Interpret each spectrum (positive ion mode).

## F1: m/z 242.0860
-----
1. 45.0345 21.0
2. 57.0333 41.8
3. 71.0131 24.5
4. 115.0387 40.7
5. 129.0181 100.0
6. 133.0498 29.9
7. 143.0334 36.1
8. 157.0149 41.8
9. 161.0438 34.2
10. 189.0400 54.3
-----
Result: C7H16NO8+; most likely C7H12O8 as [M+NH4]+. No structure assigned. Confidence 0.97. It comes off at 85 s.
Assigned peaks: 45.0345 C2H5O+; 57.0333 C3H5O+; 71.0131 C3H3O2+; 115.0387 C5H7O3+; 129.0181 C5H5O4+; 133.0498 C5H9O4+; 143.0334 C6H7O4+ (CH9NO4 lost); 161.0438 C6H9O5+ (CH7NO3 lost); 189.0400 C7H9O6+ (2 H2O + NH3 lost)

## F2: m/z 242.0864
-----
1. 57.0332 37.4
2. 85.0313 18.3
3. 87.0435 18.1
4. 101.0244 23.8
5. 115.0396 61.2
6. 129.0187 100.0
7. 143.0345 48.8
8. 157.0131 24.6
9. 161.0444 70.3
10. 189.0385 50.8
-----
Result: C7H16NO8+; most likely C7H12O8 as [M+NH4]+. No structure assigned. Confidence 0.94. It comes off at 85 s.
Assigned peaks: 57.0332 C3H5O+; 87.0435 C4H7O2+; 115.0396 C5H7O3+; 129.0187 C5H5O4+; 143.0345 C6H7O4+ (CH9NO4 lost); 157.0131 C6H5O5+ (CH11NO3 lost); 161.0444 C6H9O5+ (CH7NO3 lost); 189.0385 C7H9O6+ (2 H2O + NH3 lost)

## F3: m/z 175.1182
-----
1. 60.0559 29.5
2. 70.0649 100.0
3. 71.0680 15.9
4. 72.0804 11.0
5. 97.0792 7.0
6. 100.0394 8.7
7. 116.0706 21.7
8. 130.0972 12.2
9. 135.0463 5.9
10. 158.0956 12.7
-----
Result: C6H14N4O2, [M+H]+: Arginine or an isomer (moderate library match). OC(=O)C(N)CCCNC(=N)N. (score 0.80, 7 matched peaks). It comes off at 86 s.
Assigned peaks: 70.0649 C4H8N+; 72.0804 C4H10N+; 116.0706 C5H10NO2+ (CH5N3 lost); 130.0972 C5H12N3O+ (CH3NO lost)

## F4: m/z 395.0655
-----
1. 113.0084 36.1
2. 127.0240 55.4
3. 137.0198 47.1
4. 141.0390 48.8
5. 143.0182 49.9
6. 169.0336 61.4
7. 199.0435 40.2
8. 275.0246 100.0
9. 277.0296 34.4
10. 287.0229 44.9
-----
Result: No annotation. It comes off at 87 s.

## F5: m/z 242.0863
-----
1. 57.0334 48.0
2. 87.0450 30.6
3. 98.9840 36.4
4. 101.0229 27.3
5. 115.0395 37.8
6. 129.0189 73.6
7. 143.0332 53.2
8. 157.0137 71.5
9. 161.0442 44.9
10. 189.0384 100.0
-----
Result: C7H16NO8+; most likely C7H12O8 as [M+NH4]+. No structure assigned. Confidence 0.94. It comes off at 96 s.
Assigned peaks: 57.0334 C3H5O+; 87.0450 C4H7O2+; 101.0229 C4H5O3+; 115.0395 C5H7O3+; 129.0189 C5H5O4+; 143.0332 C6H7O4+ (CH9NO4 lost); 157.0137 C6H5O5+ (CH11NO3 lost); 161.0442 C6H9O5+ (CH7NO3 lost); 189.0384 C7H9O6+ (2 H2O + NH3 lost)

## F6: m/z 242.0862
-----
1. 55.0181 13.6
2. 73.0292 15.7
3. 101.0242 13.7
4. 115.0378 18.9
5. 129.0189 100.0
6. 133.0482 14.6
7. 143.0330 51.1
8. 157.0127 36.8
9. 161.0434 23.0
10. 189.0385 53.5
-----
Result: C7H16NO8+; most likely C7H12O8 as [M+NH4]+. No structure assigned. Confidence 0.97. It comes off at 97 s.
Assigned peaks: 55.0181 C3H3O+; 73.0292 C3H5O2+; 101.0242 C4H5O3+; 115.0378 C5H7O3+; 129.0189 C5H5O4+; 133.0482 C5H9O4+; 143.0330 C6H7O4+ (CH9NO4 lost); 157.0127 C6H5O5+ (CH11NO3 lost); 161.0434 C6H9O5+ (CH7NO3 lost); 189.0385 C7H9O6+ (2 H2O + NH3 lost)

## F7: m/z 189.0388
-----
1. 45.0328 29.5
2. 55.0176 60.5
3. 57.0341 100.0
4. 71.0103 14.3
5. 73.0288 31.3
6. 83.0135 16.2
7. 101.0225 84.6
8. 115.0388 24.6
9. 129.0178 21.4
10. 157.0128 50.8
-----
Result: C7H9O6+; most likely C7H8O6 as [M+H]+. No structure assigned. Confidence 0.91. It comes off at 106 s.
Chance of each structure for C7H8O6 [M+H]+: 5-(1-hydroxy-2-methoxyethyl)oxolane-2,3,4-trione, COCC(O)C1OC(=O)C(=O)C1=O, p=0.05; COC1=C(O)C(=O)OC1C(=O)CO (in silico), p=0.04; COC(=O)C1OC(=O)C(O)=C1OC (in silico), p=0.04; not listed, p=0.87
Assigned peaks: 45.0328 C2H5O+; 55.0176 C3H3O+; 57.0341 C3H5O+; 73.0288 C3H5O2+; 83.0135 C4H3O2+; 101.0225 C4H5O3+ (C3H4O3 lost); 115.0388 C5H7O3+ (C2H2O3 lost); 129.0178 C5H5O4+ (C2H4O2 lost); 157.0128 C6H5O5+ (CH4O lost)

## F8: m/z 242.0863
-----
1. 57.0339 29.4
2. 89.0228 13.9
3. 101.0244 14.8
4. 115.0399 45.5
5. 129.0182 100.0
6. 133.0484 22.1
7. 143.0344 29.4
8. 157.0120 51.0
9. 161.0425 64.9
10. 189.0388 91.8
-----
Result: C7H16NO8+; most likely C7H12O8 as [M+NH4]+. No structure assigned. Confidence 0.95. It comes off at 108 s.
Assigned peaks: 57.0339 C3H5O+; 89.0228 C3H5O3+; 115.0399 C5H7O3+; 129.0182 C5H5O4+; 133.0484 C5H9O4+; 143.0344 C6H7O4+ (CH9NO4 lost); 157.0120 C6H5O5+ (CH11NO3 lost); 189.0388 C7H9O6+ (2 H2O + NH3 lost)

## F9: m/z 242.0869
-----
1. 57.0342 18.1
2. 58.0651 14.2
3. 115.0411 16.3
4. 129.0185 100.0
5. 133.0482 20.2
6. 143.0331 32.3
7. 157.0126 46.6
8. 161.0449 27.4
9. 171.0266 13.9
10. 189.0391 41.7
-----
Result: C7H16NO8+; most likely C7H12O8 as [M+NH4]+. No structure assigned. Confidence 0.94. It comes off at 110 s.
Assigned peaks: 57.0342 C3H5O+; 129.0185 C5H5O4+; 133.0482 C5H9O4+; 143.0331 C6H7O4+ (CH9NO4 lost); 157.0126 C6H5O5+ (CH11NO3 lost); 161.0449 C6H9O5+ (CH7NO3 lost); 189.0391 C7H9O6+ (2 H2O + NH3 lost)

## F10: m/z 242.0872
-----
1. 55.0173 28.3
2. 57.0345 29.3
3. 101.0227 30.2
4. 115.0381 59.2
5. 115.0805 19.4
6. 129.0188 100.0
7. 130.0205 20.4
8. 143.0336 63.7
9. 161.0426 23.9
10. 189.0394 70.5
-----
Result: C7H16NO8+; most likely C7H12O8 as [M+NH4]+. No structure assigned. Confidence 0.96. It comes off at 110 s.
Assigned peaks: 55.0173 C3H3O+; 57.0345 C3H5O+; 101.0227 C4H5O3+; 115.0381 C5H7O3+; 129.0188 C5H5O4+; 143.0336 C6H7O4+ (CH9NO4 lost); 189.0394 C7H9O6+ (2 H2O + NH3 lost)

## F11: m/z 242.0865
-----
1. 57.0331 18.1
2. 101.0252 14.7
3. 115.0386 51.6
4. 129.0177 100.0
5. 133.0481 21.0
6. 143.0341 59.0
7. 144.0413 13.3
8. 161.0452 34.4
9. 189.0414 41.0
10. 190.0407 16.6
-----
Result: C7H16NO8+; most likely C7H12O8 as [M+NH4]+. No structure assigned. Confidence 0.95. It comes off at 111 s.
Assigned peaks: 57.0331 C3H5O+; 115.0386 C5H7O3+; 129.0177 C5H5O4+; 133.0481 C5H9O4+; 143.0341 C6H7O4+ (CH9NO4 lost); 161.0452 C6H9O5+ (CH7NO3 lost)

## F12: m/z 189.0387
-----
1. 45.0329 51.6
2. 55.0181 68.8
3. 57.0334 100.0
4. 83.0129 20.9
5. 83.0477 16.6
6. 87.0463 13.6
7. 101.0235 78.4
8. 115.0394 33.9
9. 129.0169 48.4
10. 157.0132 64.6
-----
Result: C7H9O6+; most likely C7H8O6 as [M+H]+. No structure assigned. Confidence 0.91. It comes off at 118 s.
Chance of each structure for C7H8O6 [M+H]+: 5-(1-hydroxy-2-methoxyethyl)oxolane-2,3,4-trione, COCC(O)C1OC(=O)C(=O)C1=O, p=0.05; COC1=C(O)C(=O)OC1C(=O)CO (in silico), p=0.04; COC(=O)C1OC(=O)C(O)=C1OC (in silico), p=0.04; not listed, p=0.87
Assigned peaks: 45.0329 C2H5O+; 55.0181 C3H3O+; 57.0334 C3H5O+; 83.0129 C4H3O2+; 83.0477 C5H7O+; 101.0235 C4H5O3+ (C3H4O3 lost); 115.0394 C5H7O3+ (C2H2O3 lost); 129.0169 C5H5O4+ (C2H4O2 lost); 157.0132 C6H5O5+ (CH4O lost)

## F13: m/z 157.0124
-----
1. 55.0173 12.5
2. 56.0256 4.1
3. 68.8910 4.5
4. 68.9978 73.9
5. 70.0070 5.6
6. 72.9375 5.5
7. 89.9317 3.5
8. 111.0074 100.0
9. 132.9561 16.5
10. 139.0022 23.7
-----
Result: Composition C6H5O5+; not identified further. Possibly formed in the source. Confidence 1.00. It comes off at 126 s.
Assigned peaks: 55.0173 C3H3O+; 68.9978 C3HO2+ (C3H4O3 lost); 111.0074 C5H3O3+ (CH2O2 lost)

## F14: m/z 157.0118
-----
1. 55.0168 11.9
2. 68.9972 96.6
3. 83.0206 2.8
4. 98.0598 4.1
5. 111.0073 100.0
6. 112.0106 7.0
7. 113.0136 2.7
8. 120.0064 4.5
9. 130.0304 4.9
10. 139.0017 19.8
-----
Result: Composition C6H5O5+; not identified further. Possibly formed in the source. Confidence 1.00. It comes off at 127 s.
Assigned peaks: 55.0168 C3H3O+; 68.9972 C3HO2+ (C3H4O3 lost); 111.0073 C5H3O3+ (CH2O2 lost)

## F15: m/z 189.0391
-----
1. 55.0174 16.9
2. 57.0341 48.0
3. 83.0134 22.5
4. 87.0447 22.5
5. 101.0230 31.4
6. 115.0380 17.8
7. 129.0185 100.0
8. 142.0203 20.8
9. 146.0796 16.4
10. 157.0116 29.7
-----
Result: Composition C7H9O6+; not identified further. Confidence 0.93. It comes off at 127 s.
Chance of each structure for C7H8O6 [M+H]+: methyl 5-hydroxy-3,4-dioxooxane-2-carboxylate, COC(=O)C1OCC(O)C(=O)C1=O, p=0.14; 6-methoxy-2,5,6-trioxohexanoic acid, COC(=O)C(=O)CCC(=O)C(=O)O, p=0.08; COC(=O)C(O)C1OC(=O)C=C1O, p=0.04; not listed, p=0.74
Assigned peaks: 55.0174 C3H3O+; 57.0341 C3H5O+; 83.0134 C4H3O2+; 87.0447 C4H7O2+; 101.0230 C4H5O3+ (C3H4O3 lost); 115.0380 C5H7O3+ (C2H2O3 lost); 129.0185 C5H5O4+ (C2H4O2 lost); 157.0116 C6H5O5+ (CH4O lost)

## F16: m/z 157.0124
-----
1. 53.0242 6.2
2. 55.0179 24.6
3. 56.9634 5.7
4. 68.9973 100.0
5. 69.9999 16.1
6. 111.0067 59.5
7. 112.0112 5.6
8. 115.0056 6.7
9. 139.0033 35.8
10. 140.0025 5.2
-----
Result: Composition C6H5O5+; not identified further. Possibly formed in the source. Confidence 1.00. It comes off at 128 s.
Assigned peaks: 55.0179 C3H3O+; 68.9973 C3HO2+ (C3H4O3 lost); 111.0067 C5H3O3+ (CH2O2 lost)

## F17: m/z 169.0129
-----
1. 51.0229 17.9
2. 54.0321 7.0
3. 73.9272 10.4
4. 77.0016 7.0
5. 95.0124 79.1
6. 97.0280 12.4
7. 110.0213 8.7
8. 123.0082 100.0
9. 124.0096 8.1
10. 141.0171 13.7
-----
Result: Composition C7H5O5+; not identified further. Confidence 0.99. It comes off at 130 s.
Assigned peaks: 51.0229 C4H3+; 95.0124 C5H3O2+ (C2H2O3 lost); 97.0280 C5H5O2+ (C2O3 lost); 141.0171 C6H5O4+ (CO lost)

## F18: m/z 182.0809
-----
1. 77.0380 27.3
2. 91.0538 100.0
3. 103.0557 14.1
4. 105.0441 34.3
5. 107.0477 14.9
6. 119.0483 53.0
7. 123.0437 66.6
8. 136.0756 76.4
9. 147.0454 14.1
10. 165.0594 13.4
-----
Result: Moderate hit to Tyrosine, NC(Cc1ccc(O)cc1)C(=O)O; C9H11NO3 as [M+H]+. The formula is firmer than the structure. It comes off at 132 s.
Assigned peaks: 77.0380 C6H5+; 91.0538 C7H7+ (C2H5NO3 lost); 107.0477 C7H7O+ (C2H5NO2 lost); 119.0483 C8H7O+ (CH5NO2 lost); 123.0437 C7H7O2+ (C2H5NO lost); 136.0756 C8H10NO+ (CH2O2 lost)

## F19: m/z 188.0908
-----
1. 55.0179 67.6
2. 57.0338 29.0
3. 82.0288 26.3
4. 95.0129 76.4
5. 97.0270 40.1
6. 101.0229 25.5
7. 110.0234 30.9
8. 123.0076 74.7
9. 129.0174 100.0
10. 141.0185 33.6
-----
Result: Composition C8H14NO4+; not identified further. Confidence 0.91. It comes off at 132 s.
Assigned peaks: 55.0179 C3H3O+; 57.0338 C3H5O+; 82.0288 C4H4NO+; 95.0129 C5H3O2+ (C3H11NO2 lost); 97.0270 C5H5O2+ (C3H9NO2 lost); 101.0229 C4H5O3+ (C4H9NO lost); 110.0234 C5H4NO2+ (C3H10O2 lost); 129.0174 C5H5O4+ (C3H9N lost)

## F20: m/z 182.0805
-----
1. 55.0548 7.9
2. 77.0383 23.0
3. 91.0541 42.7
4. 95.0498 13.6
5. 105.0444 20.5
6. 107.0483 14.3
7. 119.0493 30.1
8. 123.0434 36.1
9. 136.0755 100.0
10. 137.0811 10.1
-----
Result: Tentative: Tyrosine (C9H11NO3, [M+H]+), NC(Cc1ccc(O)cc1)C(=O)O, or a close isomer. It comes off at 132 s.
Assigned peaks: 77.0383 C6H5+; 91.0541 C7H7+ (C2H5NO3 lost); 95.0498 C6H7O+ (C3H5NO2 lost); 107.0483 C7H7O+ (C2H5NO2 lost); 119.0493 C8H7O+ (CH5NO2 lost); 123.0434 C7H7O2+ (C2H5NO lost); 136.0755 C8H10NO+ (CH2O2 lost)

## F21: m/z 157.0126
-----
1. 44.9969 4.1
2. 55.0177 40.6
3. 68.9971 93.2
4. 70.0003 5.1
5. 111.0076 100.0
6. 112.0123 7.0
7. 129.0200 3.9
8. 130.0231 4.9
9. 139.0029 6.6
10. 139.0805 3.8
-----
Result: Composition C6H5O5+; not identified further. Confidence 1.00. It comes off at 133 s.
Assigned peaks: 44.9969 CHO2+; 55.0177 C3H3O+; 68.9971 C3HO2+ (C3H4O3 lost); 111.0076 C5H3O3+ (CH2O2 lost)

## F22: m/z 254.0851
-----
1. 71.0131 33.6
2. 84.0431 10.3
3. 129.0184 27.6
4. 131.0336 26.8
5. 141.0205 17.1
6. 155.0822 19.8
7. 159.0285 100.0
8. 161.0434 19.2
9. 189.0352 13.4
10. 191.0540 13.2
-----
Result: Composition C8H16NO8+; not identified further. Confidence 0.92. It comes off at 134 s.
Assigned peaks: 71.0131 C3H3O2+; 84.0431 C4H6NO+; 129.0184 C5H5O4+; 131.0336 C5H7O4+; 159.0285 C6H7O5+ (C2H9NO3 lost); 161.0434 C6H9O5+ (C2H7NO3 lost); 191.0540 C7H11O6+ (CH5NO2 lost)

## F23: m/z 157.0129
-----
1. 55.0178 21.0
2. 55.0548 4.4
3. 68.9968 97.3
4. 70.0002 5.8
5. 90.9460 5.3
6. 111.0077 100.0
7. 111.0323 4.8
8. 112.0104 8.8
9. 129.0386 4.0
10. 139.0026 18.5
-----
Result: C6H5O5+; most likely C6H4O5 as [M+H]+. No structure assigned. Confidence 0.97. It comes off at 134 s.
Chance of each structure for C6H4O5 [M+H]+: 4-hydroxy-6-oxopyran-2-carboxylic acid, O=C(O)c1cc(O)cc(=O)o1, p=0.09; 2-hydroxy-6-oxopyran-4-carboxylic acid, O=C(O)c1cc(O)oc(=O)c1, p=0.09; 4-hydroxy-6-oxopyran-3-carboxylic acid, O=C(O)c1coc(=O)cc1O, p=0.06; not listed, p=0.76
Assigned peaks: 55.0178 C3H3O+; 68.9968 C3HO2+ (C3H4O3 lost); 111.0077 C5H3O3+ (CH2O2 lost)

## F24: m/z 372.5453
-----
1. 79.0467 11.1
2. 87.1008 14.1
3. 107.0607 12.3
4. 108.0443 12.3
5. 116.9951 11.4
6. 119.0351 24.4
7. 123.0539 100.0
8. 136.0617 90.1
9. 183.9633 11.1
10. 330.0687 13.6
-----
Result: Not annotated. It comes off at 135 s.

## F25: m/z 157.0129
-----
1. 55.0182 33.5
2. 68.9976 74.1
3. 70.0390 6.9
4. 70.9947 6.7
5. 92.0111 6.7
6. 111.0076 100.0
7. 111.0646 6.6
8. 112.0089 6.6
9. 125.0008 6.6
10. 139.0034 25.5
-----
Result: C6H5O5+; most likely C6H4O5 as [M+H]+. No structure assigned. Confidence 0.95. It comes off at 135 s.
Chance of each structure for C6H4O5 [M+H]+: 4-hydroxy-6-oxopyran-2-carboxylic acid, O=C(O)c1cc(O)cc(=O)o1, p=0.09; 2-hydroxy-6-oxopyran-4-carboxylic acid, O=C(O)c1cc(O)oc(=O)c1, p=0.09; 4-hydroxy-6-oxopyran-3-carboxylic acid, O=C(O)c1coc(=O)cc1O, p=0.06; not listed, p=0.76
Assigned peaks: 55.0182 C3H3O+; 68.9976 C3HO2+ (C3H4O3 lost); 111.0076 C5H3O3+ (CH2O2 lost)

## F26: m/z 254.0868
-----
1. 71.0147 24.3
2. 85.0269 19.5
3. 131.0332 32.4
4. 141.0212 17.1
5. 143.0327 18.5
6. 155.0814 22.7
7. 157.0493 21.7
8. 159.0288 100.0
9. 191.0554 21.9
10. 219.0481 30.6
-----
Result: C8H16NO8+; most likely C8H12O8 as [M+NH4]+. No structure assigned. Confidence 0.92. It comes off at 136 s.
Chance of each structure for C8H12O8 [M+NH4]+: COC(=O)C(O)C(O)(CC(=O)O)C(=O)OC, p=0.11; COC(=O)C1OC(O)C(O)OC1C(=O)OC (in silico), p=0.04; not listed, p=0.85
Assigned peaks: 131.0332 C5H7O4+; 143.0327 C6H7O4+; 157.0493 C7H9O4+ (CH7NO4 lost); 159.0288 C6H7O5+ (C2H9NO3 lost); 191.0554 C7H11O6+ (CH5NO2 lost); 219.0481 C8H11O7+ (H2O + NH3 lost)

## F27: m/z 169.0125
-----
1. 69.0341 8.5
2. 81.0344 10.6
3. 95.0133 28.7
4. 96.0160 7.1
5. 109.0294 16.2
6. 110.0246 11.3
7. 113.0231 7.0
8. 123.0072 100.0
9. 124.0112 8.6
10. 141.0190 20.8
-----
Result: Composition C7H5O5+; not identified further. Confidence 1.00. It comes off at 136 s.
Assigned peaks: 69.0341 C4H5O+ (C3O4 lost); 81.0344 C5H5O+ (C2O4 lost); 95.0133 C5H3O2+ (C2H2O3 lost); 113.0231 C5H5O3+ (C2O2 lost); 141.0190 C6H5O4+ (CO lost)

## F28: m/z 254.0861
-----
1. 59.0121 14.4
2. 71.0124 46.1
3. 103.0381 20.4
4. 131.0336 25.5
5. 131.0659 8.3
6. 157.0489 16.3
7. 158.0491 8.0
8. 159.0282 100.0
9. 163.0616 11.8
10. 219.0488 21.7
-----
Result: C8H16NO8+; most likely C8H12O8 as [M+NH4]+. No structure assigned. Confidence 0.94. It comes off at 137 s.
Chance of each structure for C8H12O8 [M+NH4]+: COC(=O)C(O)C(O)(CC(=O)O)C(=O)OC, p=0.11; COC(=O)C1OC(O)C(O)OC1C(=O)OC (in silico), p=0.04; not listed, p=0.85
Assigned peaks: 59.0121 C2H3O2+; 71.0124 C3H3O2+; 103.0381 C4H7O3+; 131.0336 C5H7O4+; 157.0489 C7H9O4+ (CH7NO4 lost); 159.0282 C6H7O5+ (C2H9NO3 lost); 219.0488 C8H11O7+ (H2O + NH3 lost)

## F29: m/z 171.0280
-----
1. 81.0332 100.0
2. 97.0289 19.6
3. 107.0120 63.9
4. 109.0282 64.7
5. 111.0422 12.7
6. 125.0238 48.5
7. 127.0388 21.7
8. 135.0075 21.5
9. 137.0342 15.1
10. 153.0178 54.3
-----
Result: Tentative: Gallic acid (C7H6O5, [M+H]+), O=C(O)c1cc(O)c(O)c(O)c1, or a close isomer. It comes off at 138 s.
Assigned peaks: 81.0332 C5H5O+ (C2H2O4 lost); 97.0289 C5H5O2+ (C2H2O3 lost); 109.0282 C6H5O2+ (CH2O3 lost); 125.0238 C6H5O3+ (CH2O2 lost); 127.0388 C6H7O3+ (CO2 lost); 153.0178 C7H5O4+ (H2O lost)

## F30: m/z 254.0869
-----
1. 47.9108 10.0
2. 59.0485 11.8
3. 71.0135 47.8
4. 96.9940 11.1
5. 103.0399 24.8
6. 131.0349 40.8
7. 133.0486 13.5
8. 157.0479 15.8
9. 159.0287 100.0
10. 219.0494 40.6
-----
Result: C8H16NO8+; most likely C8H12O8 as [M+NH4]+. No structure assigned. Confidence 0.94. It comes off at 138 s.
Chance of each structure for C8H12O8 [M+NH4]+: COC(=O)C(O)C(O)(CC(=O)O)C(=O)OC, p=0.11; COC(=O)C1OC(O)C(O)OC1C(=O)OC (in silico), p=0.04; not listed, p=0.85
Assigned peaks: 59.0485 C3H7O+; 71.0135 C3H3O2+; 103.0399 C4H7O3+; 133.0486 C5H9O4+; 157.0479 C7H9O4+ (CH7NO4 lost); 159.0287 C6H7O5+ (C2H9NO3 lost); 219.0494 C8H11O7+ (H2O + NH3 lost)

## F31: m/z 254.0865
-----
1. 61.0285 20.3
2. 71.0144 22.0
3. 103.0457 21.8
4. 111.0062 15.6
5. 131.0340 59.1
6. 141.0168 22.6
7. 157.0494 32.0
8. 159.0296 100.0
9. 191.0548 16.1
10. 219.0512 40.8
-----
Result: C8H16NO8+; most likely C8H12O8 as [M+NH4]+. No structure assigned. Confidence 0.94. It comes off at 139 s.
Chance of each structure for C8H12O8 [M+NH4]+: COC(=O)C(O)C(O)(CC(=O)O)C(=O)OC, p=0.11; COC(=O)C1OC(O)C(O)OC1C(=O)OC (in silico), p=0.04; not listed, p=0.85
Assigned peaks: 61.0285 C2H5O2+; 111.0062 C5H3O3+; 131.0340 C5H7O4+; 141.0168 C6H5O4+; 157.0494 C7H9O4+ (CH7NO4 lost); 159.0296 C6H7O5+ (C2H9NO3 lost); 191.0548 C7H11O6+ (CH5NO2 lost)

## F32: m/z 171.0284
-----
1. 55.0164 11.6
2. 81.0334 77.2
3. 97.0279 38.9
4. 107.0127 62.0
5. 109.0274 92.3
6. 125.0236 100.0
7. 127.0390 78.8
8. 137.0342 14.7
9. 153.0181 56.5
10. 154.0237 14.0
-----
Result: Formula C7H6O5, ion [M+H]+. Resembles Gallic acid (O=C(O)c1cc(O)c(O)c(O)c1) but not peak for peak; possibly an isomer. It comes off at 140 s.
Assigned peaks: 81.0334 C5H5O+ (C2H2O4 lost); 97.0279 C5H5O2+ (C2H2O3 lost); 109.0274 C6H5O2+ (CH2O3 lost); 125.0236 C6H5O3+ (CH2O2 lost); 127.0390 C6H7O3+ (CO2 lost); 153.0181 C7H5O4+ (H2O lost)

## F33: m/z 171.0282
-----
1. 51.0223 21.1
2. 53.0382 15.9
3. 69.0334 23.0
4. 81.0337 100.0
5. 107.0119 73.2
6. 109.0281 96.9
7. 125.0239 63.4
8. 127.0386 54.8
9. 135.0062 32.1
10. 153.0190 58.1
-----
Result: C7H6O5, [M+H]+: Gallic acid or an isomer (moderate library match). O=C(O)c1cc(O)c(O)c(O)c1. It comes off at 141 s.
Assigned peaks: 53.0382 C4H5+; 69.0334 C4H5O+; 81.0337 C5H5O+ (C2H2O4 lost); 109.0281 C6H5O2+ (CH2O3 lost); 125.0239 C6H5O3+ (CH2O2 lost); 127.0386 C6H7O3+ (CO2 lost); 153.0190 C7H5O4+ (H2O lost)

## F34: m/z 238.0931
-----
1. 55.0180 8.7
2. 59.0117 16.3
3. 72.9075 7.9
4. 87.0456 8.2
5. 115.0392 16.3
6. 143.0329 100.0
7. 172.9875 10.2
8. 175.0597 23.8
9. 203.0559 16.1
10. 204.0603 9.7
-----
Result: C8H16NO7+; most likely C8H12O7 as [M+NH4]+. No structure assigned. Confidence 0.96. It comes off at 161 s.
Chance of each structure for C8H12O7 [M+NH4]+: dimethyl (2R)-2-(formyloxymethyl)-2-hydroxybutanedioate, COC(=O)CC(O)(COC=O)C(=O)OC, p=0.07; dimethyl citrate, COC(=O)CC(O)(CC(=O)O)C(=O)OC, p=0.06; not listed, p=0.87
Assigned peaks: 55.0180 C3H3O+; 59.0117 C2H3O2+; 115.0392 C5H7O3+; 143.0329 C6H7O4+ (C2H9NO3 lost); 175.0597 C7H11O5+ (CH5NO2 lost); 203.0559 C8H11O6+ (H2O + NH3 lost)

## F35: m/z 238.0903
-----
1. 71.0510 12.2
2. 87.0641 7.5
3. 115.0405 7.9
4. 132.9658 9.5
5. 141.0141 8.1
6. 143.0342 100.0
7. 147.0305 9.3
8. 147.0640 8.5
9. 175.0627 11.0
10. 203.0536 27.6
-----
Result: C8H16NO7+; most likely C8H12O7 as [M+NH4]+. No structure assigned. Confidence 0.95. It comes off at 163 s.
Chance of each structure for C8H12O7 [M+NH4]+: dimethyl (2R)-2-(formyloxymethyl)-2-hydroxybutanedioate, COC(=O)CC(O)(COC=O)C(=O)OC, p=0.07; dimethyl citrate, COC(=O)CC(O)(CC(=O)O)C(=O)OC, p=0.06; not listed, p=0.87
Assigned peaks: 143.0342 C6H7O4+ (C2H9NO3 lost); 147.0640 C6H11O4+ (C2H5NO3 lost); 203.0536 C8H11O6+ (H2O + NH3 lost)

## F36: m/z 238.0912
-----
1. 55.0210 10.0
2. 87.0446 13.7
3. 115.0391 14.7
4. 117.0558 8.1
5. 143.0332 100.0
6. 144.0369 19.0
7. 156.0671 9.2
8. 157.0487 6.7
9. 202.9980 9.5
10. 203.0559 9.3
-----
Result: C8H16NO7+; most likely C8H12O7 as [M+NH4]+. No structure assigned. Confidence 0.96. It comes off at 164 s.
Chance of each structure for C8H12O7 [M+NH4]+: dimethyl (2R)-2-(formyloxymethyl)-2-hydroxybutanedioate, COC(=O)CC(O)(COC=O)C(=O)OC, p=0.07; dimethyl citrate, COC(=O)CC(O)(CC(=O)O)C(=O)OC, p=0.06; not listed, p=0.87
Assigned peaks: 87.0446 C4H7O2+; 115.0391 C5H7O3+; 143.0332 C6H7O4+ (C2H9NO3 lost); 157.0487 C7H9O4+ (CH7NO3 lost); 203.0559 C8H11O6+ (H2O + NH3 lost)

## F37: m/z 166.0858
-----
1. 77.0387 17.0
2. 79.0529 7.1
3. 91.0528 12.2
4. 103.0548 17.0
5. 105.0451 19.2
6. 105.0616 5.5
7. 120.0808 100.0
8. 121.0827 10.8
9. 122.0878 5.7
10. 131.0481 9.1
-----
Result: Best structure, with high confidence: Phenylalanine, NC(Cc1ccccc1)C(=O)O (C9H11NO2, [M+H]+). Confidence 0.91. It comes off at 168 s.
Chance of each structure for C9H11NO2 [M+H]+: Phenylalanine, NC(Cc1ccccc1)C(=O)O, p=0.91; not listed, p=0.09
Assigned peaks: 77.0387 C6H5+ phenyl; 79.0529 C6H7+ (C3H5NO2 lost); 91.0528 C7H7+ benzyl/tropylium; 103.0548 C8H7+ (CH5NO2 lost); 120.0808 C8H10N+ phenylalanine immonium; 131.0481 C9H7O+ (H2O + NH3 lost)

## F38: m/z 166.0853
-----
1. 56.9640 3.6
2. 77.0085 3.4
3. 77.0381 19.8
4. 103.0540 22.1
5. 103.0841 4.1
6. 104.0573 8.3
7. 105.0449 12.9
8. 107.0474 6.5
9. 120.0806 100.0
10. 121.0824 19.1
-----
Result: C9H12NO2+; most likely C9H11NO2 as [M+H]+. No structure assigned. Confidence 0.91. It comes off at 171 s.
Chance of each structure for C9H11NO2 [M+H]+: Phenylalanine, NC(Cc1ccccc1)C(=O)O, p=0.29; not listed, p=0.71
Assigned peaks: 77.0381 C6H5+ (C3H7NO2 lost); 103.0540 C8H7+ (CH5NO2 lost); 120.0806 C8H10N+ (CH2O2 lost)

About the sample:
Organism: Nepenthes x ventrata
Instrument: Bruker Daltonics maXis series
Study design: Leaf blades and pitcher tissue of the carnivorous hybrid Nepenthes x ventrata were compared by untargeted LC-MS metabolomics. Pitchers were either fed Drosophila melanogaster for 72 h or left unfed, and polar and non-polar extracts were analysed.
Sample: time: 72 h; extract: polar (methanol buffer); treatment: untreated (no prey); method: concentrated injection, positive mode; material: pitcher tissue
Dataset: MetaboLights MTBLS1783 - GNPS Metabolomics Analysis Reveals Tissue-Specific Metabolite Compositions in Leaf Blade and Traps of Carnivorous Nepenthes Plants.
